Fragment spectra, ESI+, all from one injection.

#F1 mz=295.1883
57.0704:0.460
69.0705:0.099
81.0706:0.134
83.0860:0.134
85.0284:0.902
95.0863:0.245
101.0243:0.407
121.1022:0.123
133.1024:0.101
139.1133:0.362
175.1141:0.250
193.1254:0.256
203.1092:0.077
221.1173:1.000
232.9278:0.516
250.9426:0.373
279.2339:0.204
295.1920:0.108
Ion formula C17H27O4+; adduct and structure open. RT = 193 s.
Peak formulas, by exact mass: 295.1920 C17H27O4+ precursor; 221.1173 C13H17O3+; 121.1022 C9H13+; 101.0243 C4H5O3+; 95.0863 C7H11+; 85.0284 C4H5O2+; 83.0860 C6H11+; 81.0706 C6H9+; 69.0705 C5H9+; 57.0704 C4H9+

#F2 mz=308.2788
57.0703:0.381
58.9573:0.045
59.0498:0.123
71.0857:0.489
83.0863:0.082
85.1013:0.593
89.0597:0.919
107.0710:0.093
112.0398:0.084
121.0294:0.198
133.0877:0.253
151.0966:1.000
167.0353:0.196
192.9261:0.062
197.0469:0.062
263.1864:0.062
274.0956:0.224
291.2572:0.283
Ion C16H38NO4+, likely [M+NH4]+ of C16H34O4; structure open. Class: Organooxygen compounds. RT = 217 s.
Peak formulas, by exact mass: 151.0966 C6H15O4+; 107.0710 C4H11O3+; 85.1013 C6H13+; 83.0863 C6H11+; 71.0857 C5H11+; 59.0498 C3H7O+; 57.0703 C4H9+
Candidates for C16H34O4 [M+NH4]+, with the chance of each: 2-[2-(2-decoxyethoxy)ethoxy]ethanol, CCCCCCCCCCOCCOCCOCCO 49%; 2-[2-[2-(8-methylnonoxy)ethoxy]ethoxy]ethanol, CC(C)CCCCCCCOCCOCCOCCO 14%; 2-[2-[2-(3-methylnonoxy)ethoxy]ethoxy]ethanol, CCCCCCC(C)CCOCCOCCOCCO 6%; 2-[2-[2-(7-methylnonoxy)ethoxy]ethoxy]ethanol, CCC(C)CCCCCCOCCOCCOCCO 4%; other 27%

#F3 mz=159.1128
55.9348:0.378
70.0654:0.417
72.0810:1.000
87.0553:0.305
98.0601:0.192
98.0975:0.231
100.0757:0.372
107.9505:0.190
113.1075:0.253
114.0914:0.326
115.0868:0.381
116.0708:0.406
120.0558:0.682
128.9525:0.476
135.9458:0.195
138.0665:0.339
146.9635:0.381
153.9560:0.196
Ion C7H15N2O2+, likely [M+H]+ of C7H14N2O2; structure open. RT = 277 s.
Peak formulas, by exact mass: 116.0708 C5H10NO2+; 115.0868 C5H11N2O+; 114.0914 C6H12NO+; 113.1075 C6H13N2+; 100.0757 C5H10NO+; 98.0601 C5H8NO+; 87.0553 C3H7N2O+; 72.0810 C4H10N+; 70.0654 C4H8N+
Candidates for C7H14N2O2 [M+H]+, with the chance of each: CC(=O)C(=O)NCCCCN (in silico) 15%; CC(=N)CCCC(N)C(=O)O (in silico) 3%; other 82%

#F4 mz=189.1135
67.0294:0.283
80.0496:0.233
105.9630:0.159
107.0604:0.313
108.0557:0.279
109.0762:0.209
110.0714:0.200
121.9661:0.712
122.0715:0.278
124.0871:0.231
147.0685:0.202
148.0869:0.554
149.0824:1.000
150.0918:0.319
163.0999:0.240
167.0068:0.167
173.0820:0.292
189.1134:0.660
Ion formula C10H13N4+; adduct and structure open. RT = 314 s.
Peak formulas, by exact mass: 189.1134 C10H13N4+ precursor; 173.0820 C9H9N4+; 149.0824 C7H9N4+; 148.0869 C8H10N3+; 124.0871 C6H10N3+; 122.0715 C6H8N3+; 110.0714 C5H8N3+; 109.0762 C6H9N2+; 108.0557 C5H6N3+; 107.0604 C6H7N2+; 80.0496 C5H6N+; 67.0294 C3H3N2+

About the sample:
Instrument: Q-Exactive
Sample: method: C18 reversed-phase, positive mode, Q-Exactive; run type: blank
Project: Mouse Blood Metabolites
Tags: Mouse, Blood
